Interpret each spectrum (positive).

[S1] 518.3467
95.087 126
133.103 133
135.120 102
151.080 224
159.117 101 C12H15+
165.093 103
175.149 97
195.097 110
223.164 98
289.215 176 C19H29O2+
291.231 99 C19H31O2+
437.319 112
455.315 204 C29H43O4+ (loss of CH5NO2)
455.351 105
465.298 221 C30H41O4+ (loss of 2 H2O + NH3)
465.344 126 C27H47NO5+•
469.337 103
483.311 719 C30H43O5+ (loss of H2O + NH3)
484.307 138 C29H42NO5+ (loss of CH6O)
501.323 999 C30H45O6+ (loss of NH3)
502.316 105 C29H44NO6+ (loss of CH4)
502.362 102
What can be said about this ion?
Composition C30H48NO6+; not identified further. Confidence 0.93. Retention time: 7.7 min.
Candidates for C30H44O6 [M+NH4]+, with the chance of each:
- Ganolucidic acid A, CC(CC(=O)CC(C)C1CC(O)C2(C)C3=C(C(=O)CC12C)C1(C)CCC(=O)C(C)(C)C1CC3)C(=O)O 0.18
- not listed 0.82

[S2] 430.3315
119.086 23
121.101 53
135.120 28
159.117 37
161.134 28
173.131 45
191.145 42
243.173 39
247.201 28
259.164 33
273.186 24
329.246 36
377.283 141 C27H37O+ (loss of 2 H2O + NH3)
378.282 36
395.296 436 C27H39O2+ (loss of H2O + NH3)
396.298 79
411.291 55
412.288 30
413.305 999 C27H41O3+ (loss of NH3)
414.309 175
415.321 34
430.330 267 precursor
Best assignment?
C27H44NO3+; most likely C27H40O3 as [M+NH4]+. No structure assigned. Confidence 0.94. Retention time: 6.5 min.

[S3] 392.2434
125.132 99 C9H17+
149.024 29
149.061 40
177.054 74 C10H9O3+
193.086 27
205.085 46 C12H13O3+
219.066 234 C12H11O4+
220.069 23
233.080 43 C13H13O4+
247.131 40
287.198 24
297.185 102 C20H25O2+ (loss of C2H9NO3)
315.194 185 C20H27O3+ (loss of C2H7NO2)
316.199 33
329.210 145 C21H29O3+ (loss of CH5NO2)
357.205 999 C22H29O4+ (loss of H2O + NH3)
357.276 75
358.210 147
375.216 51 C22H31O5+ (loss of NH3)
375.290 103
392.245 41 precursor
What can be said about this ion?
C22H34NO5+; most likely C22H30O5 as [M+NH4]+. No structure assigned. Confidence 0.96. Retention time: 5.7 min.

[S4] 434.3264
111.042 25
159.116 24
175.113 24
187.152 34
189.164 22
193.123 60 C12H17O2+
205.159 60 C14H21O+
219.174 22
381.277 161 C26H37O2+ (loss of 2 H2O + NH3)
382.285 33
398.309 82
399.289 560 C26H39O3+ (loss of H2O + NH3)
400.293 115
416.326 75
417.301 999 C26H41O4+ (loss of NH3)
418.302 199
Identity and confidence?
C26H44NO4+; most likely C26H40O4 as [M+NH4]+. No structure assigned. Confidence 0.96. Retention time: 6.0 min.
Candidates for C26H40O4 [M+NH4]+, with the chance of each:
- CC=C1C(=O)C2C(CCC3(C)C(C(C)CCC(=O)O)CCC23)C2(C)CCC(O)CC12 0.08
- CC1(C)C(=O)CCC2(C)C1CCC1(C)C2CCC2C(C(=O)CCC(=O)O)CCC21C (in silico) 0.03
- not listed 0.89

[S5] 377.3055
85.065 185 C5H9O+
95.085 159 C7H11+
111.080 639 C7H11O+
119.087 198
123.117 251
133.100 152
135.116 317
147.117 223
149.132 271
159.117 294 C12H15+
161.133 859
163.149 215
175.148 394
179.144 354
193.160 220
243.211 235 C18H27+
303.266 395
321.278 314 C21H37O2+ (loss of C3H4O)
341.283 742 C24H37O+ (loss of 2 H2O)
359.293 999 C24H39O2+ (loss of H2O)
360.298 151
377.303 685 precursor
Best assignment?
Composition C24H41O3+; not identified further. Confidence 1.00. Retention time: 7.2 min.

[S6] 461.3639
121.101 107
127.113 126
147.119 115
149.132 105
165.128 120 C11H17O+
175.148 172
189.164 136 C14H21+
191.140 174
203.180 105 C15H23+
207.174 109 C14H23O+
217.161 102
397.347 145 C28H45O+ (loss of CH2O2 + H2O)
407.327 307
425.343 458 C29H45O2+ (loss of 2 H2O)
426.340 121
427.292 111
427.326 119
442.373 95
443.281 94
443.352 999 C29H47O3+ (loss of H2O)
444.352 259
461.364 492 precursor
Which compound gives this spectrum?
Composition C29H49O4+; not identified further. Confidence 0.96. Retention time: 5.7 min.

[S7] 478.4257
83.085 158 C6H11+
109.102 251 C8H13+
163.147 70
191.179 101 C14H23+
203.178 114 C15H23+
207.175 151 C14H23O+
217.194 181
221.186 70
299.271 289
317.283 100 C22H37O+
343.299 315
361.310 999 C24H41O2+
362.316 127 C24H42O2+•
378.337 88 C24H44NO2+
407.365 94 C30H47+ (loss of H9NO3)
425.376 703 C30H49O+ (loss of 2 H2O + NH3)
426.384 136 C30H50O+•
442.341 126
443.321 166
443.350 177
460.413 91 C30H54NO2+ (loss of H2O)
461.363 187
Best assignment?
C30H56NO3+; most likely C30H52O3 as [M+NH4]+. No structure assigned. Confidence 0.95. Retention time: 7.5 min.

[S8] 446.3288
123.116 72
135.080 46 C9H11O+
163.149 41
173.096 40 C12H13O+
173.131 43
184.076 49 C12H10NO+
193.161 49
205.154 40
243.172 44
289.180 544 C18H25O3+
290.183 47
383.294 41 C26H39O2+ (loss of CH5NO2)
393.279 95 C27H37O2+ (loss of 2 H2O + NH3)
395.295 42
411.289 446 C27H39O3+ (loss of H2O + NH3)
412.293 76
413.300 58
427.319 52
428.326 66
429.299 999 C27H41O4+ (loss of NH3)
430.304 256
446.324 157 precursor
Which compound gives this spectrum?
C27H44NO4+; most likely C27H40O4 as [M+NH4]+. No structure assigned. Confidence 0.94. Retention time: 6.1 min.

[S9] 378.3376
95.086 71 C7H11+
109.100 116 C8H13+
113.095 72
123.117 53
135.116 100
137.134 52
149.134 57
161.134 47
163.149 101
179.146 56
187.147 46
189.163 89 C14H21+
191.177 115
201.167 44
203.179 52 C15H23+
207.174 200 C14H23O+
325.288 267 C24H37+ (loss of 2 H2O + NH3)
326.295 49
343.299 999 C24H39O+ (loss of H2O + NH3)
344.303 152
361.309 570 C24H41O2+ (loss of NH3)
362.315 125
What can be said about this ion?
C24H44NO2+; most likely C24H40O2 as [M+NH4]+. No structure assigned. Likely class: Steroids and steroid derivatives. Confidence 0.97. Retention time: 7.7 min.
Candidates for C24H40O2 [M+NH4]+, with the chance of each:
- Aglaiabbreviatin C, CC(=O)C1CCC2(C)C1CCC1C3(C)CCC(O)C(C)(C)C3CCC12C 0.14
- not listed 0.86

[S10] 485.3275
109.102 103 C8H13+
123.080 43 C8H11O+
123.118 48
126.091 84
135.081 64 C9H11O+
163.147 38
193.085 136 C11H13O3+
217.123 50 C14H17O2+
217.195 38
235.131 65
385.276 54
425.377 49
426.380 42
433.322 41
439.317 56
449.305 227 C30H41O3+ (loss of 2 H2O)
450.312 69
451.318 167
467.317 999 C30H43O4+ (loss of H2O)
468.320 220
469.331 233
485.326 918 precursor
Which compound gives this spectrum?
C30H45O5+; most likely C30H44O5 as [M+H]+. No structure assigned. Confidence 0.92. Retention time: 7.5 min.

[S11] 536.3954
107.085 344 C8H11+
109.102 302 C8H13+
133.101 220
135.117 281
137.132 354 C10H17+
147.117 248
149.130 203
151.111 171 C10H15O+
161.131 178
187.148 311 C14H19+
207.137 379 C13H19O2+
225.150 293 C16H19N+•
231.210 288 C17H27+
301.215 460 C20H29O2+
303.231 178 C20H31O2+
421.348 189 C30H45O+
439.356 879 C30H47O2+ (loss of CH7NO4)
457.368 999 C30H49O3+ (loss of CH5NO3)
467.353 846
485.363 668
501.337 239
519.368 206 C31H51O6+ (loss of NH3)
What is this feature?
Composition C31H54NO6+; not identified further. Confidence 0.99. Retention time: 7.2 min.

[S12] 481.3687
109.101 72 C8H13+
119.049 59 C8H7O+
121.101 119
137.134 66
139.112 46 C9H15O+
147.119 45
167.105 49
205.195 90 C15H25+
251.181 50
255.175 54 C18H23O+
265.194 121 C20H25+
267.209 51 C20H27+
277.179 137 C17H25O3+
279.209 65
285.220 122
403.336 233 C30H43+ (loss of C2H6O3)
421.344 149 C30H45O+ (loss of C2H4O2)
422.350 51
423.361 43 C30H47O+ (loss of C2H2O2)
463.357 326 C32H47O2+ (loss of H2O)
464.359 57
481.369 999 precursor
Which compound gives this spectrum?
Composition C32H49O3+; not identified further. Confidence 0.97. Retention time: 7.7 min.

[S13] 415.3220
119.085 21 C9H11+
133.101 18
147.118 19
149.132 18
159.117 18 C12H15+
161.132 37
173.133 19 C13H17+
175.147 63
187.149 22 C14H19+
191.142 21
193.159 24 C13H21O+
199.149 21
205.159 17 C14H21O+
217.158 17 C15H21O+
221.152 24
229.195 29 C17H25+
247.206 51
379.299 88 C27H39O+ (loss of 2 H2O)
380.302 18
397.310 268 C27H41O2+ (loss of H2O)
398.315 51
415.321 999 precursor
Best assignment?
Level 3: related to the [M+H]+ ion of 9-acetyl-17-hydroxy-10,14-dimethyl-20-oxahexacyclo[11.9.0.0<2,10>.0<4,9>.0<14, 19>.0<19,21>]docosane, CC(=O)C12CCCCC1CC1C3CC4OC45CC(O)CCC5(C)C3CCC12C, with +C2H4 (+28.0313 Da). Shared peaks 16, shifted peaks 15. Formula C27H42O3, [M+H]+. The link is tentative. Retention time: 7.2 min.

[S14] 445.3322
123.080 280 C8H11O+
147.115 64
161.135 98
191.144 78
207.139 298
247.207 91 C17H27O+
284.072 156
303.230 133 C20H31O2+
377.282 117 C27H37O+ (loss of CH8O3)
393.284 81
395.295 631 C27H39O2+ (loss of CH6O2)
396.298 171
409.283 119
411.289 360 C27H39O3+ (loss of CH6O)
413.304 999 C27H41O3+ (loss of CH4O)
414.313 212 C27H42O3+•
427.284 296
427.322 332 C28H43O3+ (loss of H2O)
428.278 77
428.321 141
429.296 369
445.333 469 precursor
Best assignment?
Composition C28H45O4+; not identified further. Confidence 0.95. Retention time: 6.5 min.
Candidates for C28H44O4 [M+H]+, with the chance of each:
- COC12CC3C4CC=C5CC(O)CCC5(C)C4CCC3(C)C1C(C)C1(CCC(C)CO1)O2 0.10
- not listed 0.90

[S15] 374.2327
125.131 324
149.062 233
151.073 102
177.052 272
185.080 404
191.071 88 C11H11O3+
193.086 228 C11H13O3+
194.081 139 C10H12NO3+
219.066 999 C12H11O4+
236.089 332
247.135 165
287.202 109
297.182 200
314.214 102
315.196 726 C20H27O3+ (loss of C2H5NO)
316.195 174
329.210 405 C21H29O3+ (loss of CH3NO)
332.194 99
357.206 971 C22H29O4+ (loss of NH3)
357.255 122
358.206 145
374.234 113 precursor
Identity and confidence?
Composition C22H32NO4+; not identified further. Confidence 0.97. Retention time: 6.0 min.

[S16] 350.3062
109.101 81 C8H13+
121.100 43
123.116 71
135.118 58
149.130 56
161.136 82
163.148 75
175.146 110
187.144 51
189.164 46 C14H21+
191.140 39
193.154 37
201.163 80
207.174 109 C14H23O+
277.215 44 C18H29O2+ (loss of C4H11N)
297.257 370 C22H33+ (loss of 2 H2O + NH3)
298.262 41
315.267 999 C22H35O+ (loss of H2O + NH3)
316.269 193
333.278 398 C22H37O2+ (loss of NH3)
334.283 65
350.302 59 precursor
Which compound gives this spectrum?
C22H40NO2+; most likely C22H36O2 as [M+NH4]+. No structure assigned. Likely class: Steroids and steroid derivatives. Confidence 0.94. Retention time: 5.5 min.
Candidates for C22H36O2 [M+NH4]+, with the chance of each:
- Ganaxolone, CC(=O)C1CCC2C3CCC4CC(C)(O)CCC4(C)C3CCC12C 0.19
- CC(=O)C1(C)CCC2C3CCC4CC(O)CCC4(C)C3CCC21C 0.04
- CC(=O)C1CCC2C1(C)CCC1C3(C)CCC(O)CC3CCC12C 0.04
- CC(=O)C1C(C)CC2C3CCC4CC(O)CCC4(C)C3CCC21C 0.04
- not listed 0.69

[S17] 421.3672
107.085 48 C8H11+
109.101 147 C8H13+
111.080 115 C7H11O+
135.119 90
149.131 132
163.147 81
173.133 54 C13H17+
175.150 55
177.162 77
191.146 119
191.177 51
193.159 69 C13H21O+
205.194 124 C15H25+
219.210 55 C16H27+
243.209 52
277.215 49 C18H29O2+
385.346 359 C27H45O+ (loss of 2 H2O)
403.272 49
403.357 999 C27H47O2+ (loss of H2O)
404.310 48
404.363 209
405.305 90
What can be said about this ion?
Composition C27H49O3+; not identified further. Confidence 0.98. Retention time: 7.1 min.

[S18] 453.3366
109.101 307 C8H13+
123.117 57
133.102 79
135.117 73
159.116 64 C12H15+
161.132 64
175.148 107
177.127 50 C12H17O+
185.134 43
187.148 75 C14H19+
189.163 41
193.157 42
201.162 48
217.157 43
247.168 52
313.216 40 C21H29O2+
395.291 43
417.311 42
419.320 38
435.325 261 C30H43O2+ (loss of H2O)
436.331 72
453.337 999 precursor
What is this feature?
Composition C30H45O3+; not identified further. Confidence 1.00. Retention time: 7.7 min.

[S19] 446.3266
85.065 70 C5H9O+
107.088 79
109.101 84 C8H13+
121.102 123
147.115 84
159.118 107
181.085 138
184.074 103 C9H12O4+•
229.197 82
247.207 118
303.196 103 C19H27O3+
383.287 81
393.280 181 C27H37O2+ (loss of 2 H2O + NH3)
411.289 513 C27H39O3+ (loss of H2O + NH3)
412.287 92
427.297 93
427.303 76
428.293 72
428.300 87
429.299 999 C27H41O4+ (loss of NH3)
430.302 141
446.329 215 precursor
What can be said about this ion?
Composition C27H44NO4+; not identified further. Confidence 0.99. Retention time: 6.7 min.

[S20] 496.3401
104.106 184 C5H14NO+
145.101 11 C11H13+
147.116 13
159.119 10
161.129 16
163.148 12
173.133 13 C13H17+
184.074 222 C5H15NO4P+
212.165 13 C12H22NO2+
424.360 20
425.371 13
442.378 92
443.379 32
460.339 10
460.380 16
461.318 19
461.384 14
478.324 28
478.375 14
479.320 19
479.366 24
496.339 999 precursor
Identity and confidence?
Fragments are those of a lysophosphatidylcholine. Mass fits LPC 16:0, C24H50NO7P, as [M+H]+. Retention time: 6.4 min.

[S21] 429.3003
121.102 197
133.100 94
135.116 88
149.130 85
161.132 105
173.132 81 C13H17+
185.135 74
189.128 115
203.108 158
203.148 74
205.122 94 C13H17O2+
207.138 78 C13H19O2+
233.152 83
247.207 116
375.278 76
383.299 140
393.278 154 C27H37O2+ (loss of 2 H2O)
395.295 133
411.290 999 C27H39O3+ (loss of H2O)
412.294 185
413.297 71
429.299 928 precursor
What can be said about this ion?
Composition C27H41O4+; not identified further. Confidence 0.99. Retention time: 5.6 min.

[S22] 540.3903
95.085 160 C7H11+
107.086 163 C8H11+
109.100 369
121.101 182
123.115 141
131.085 167 C10H11+
135.117 241
145.101 210 C11H13+
147.118 284
149.098 181
149.134 134
159.116 222
161.132 266
175.146 228
187.147 132
189.163 483 C14H21+
203.140 132
207.174 999 C14H23O+
229.196 179 C17H25+
489.354 287
505.350 134 C30H49O6+ (loss of H2O + NH3)
540.393 147 precursor
What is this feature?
C30H54NO7+; most likely C30H50O7 as [M+NH4]+. No structure assigned. Confidence 0.96. Retention time: 5.9 min.

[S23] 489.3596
119.086 102 C9H11+
123.117 30
133.101 32
135.117 41
161.095 38
179.107 71 C11H15O2+
207.138 41 C13H19O2+
221.154 53 C14H21O2+
273.221 42 C19H29O+
291.232 78 C19H31O2+
319.227 203 C20H31O3+
435.326 129 C30H43O2+ (loss of 3 H2O)
436.329 54
437.344 35
453.337 999 C30H45O3+ (loss of 2 H2O)
454.340 225
455.352 55
470.335 68
471.347 766 C30H47O4+ (loss of H2O)
472.349 179
473.361 36
489.359 73 precursor
What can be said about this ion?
Composition C30H49O5+; not identified further. Confidence 0.99. Retention time: 6.9 min.

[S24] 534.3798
107.087 104
109.102 217 C8H13+
119.086 242 C9H11+
123.080 98 C8H11O+
133.101 125
135.118 129
161.096 230 C11H13O+
179.107 533 C11H15O2+
203.143 90 C14H19O+
303.231 151 C20H31O2+
331.224 183
365.232 110 C21H33O5+
439.279 137
465.336 627
466.337 158
481.322 110
483.346 622
484.352 130
499.342 999 C31H47O5+ (loss of H2O + NH3)
500.345 240
517.351 643 C31H49O6+ (loss of NH3)
518.355 134
Identity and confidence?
C31H52NO6+; most likely C31H48O6 as [M+NH4]+. No structure assigned. Confidence 0.99. Retention time: 6.8 min.

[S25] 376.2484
137.133 38
161.061 31
175.075 24
299.201 999 C20H27O2+ (loss of C2H7NO2)
300.203 155
359.222 616 C22H31O4+ (loss of NH3)
360.225 93
What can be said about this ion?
C22H34NO4+; most likely C22H30O4 as [M+NH4]+. No structure assigned. Confidence 0.97. Retention time: 7.6 min.

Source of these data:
Source given for the study: eudicotyledons
Mass spectrometer: Maxis II q-TOF
Study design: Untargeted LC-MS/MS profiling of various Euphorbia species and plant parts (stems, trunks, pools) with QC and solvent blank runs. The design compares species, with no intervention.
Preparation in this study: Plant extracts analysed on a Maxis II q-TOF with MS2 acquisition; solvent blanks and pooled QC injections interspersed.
Dataset: Various plant parts
MassIVE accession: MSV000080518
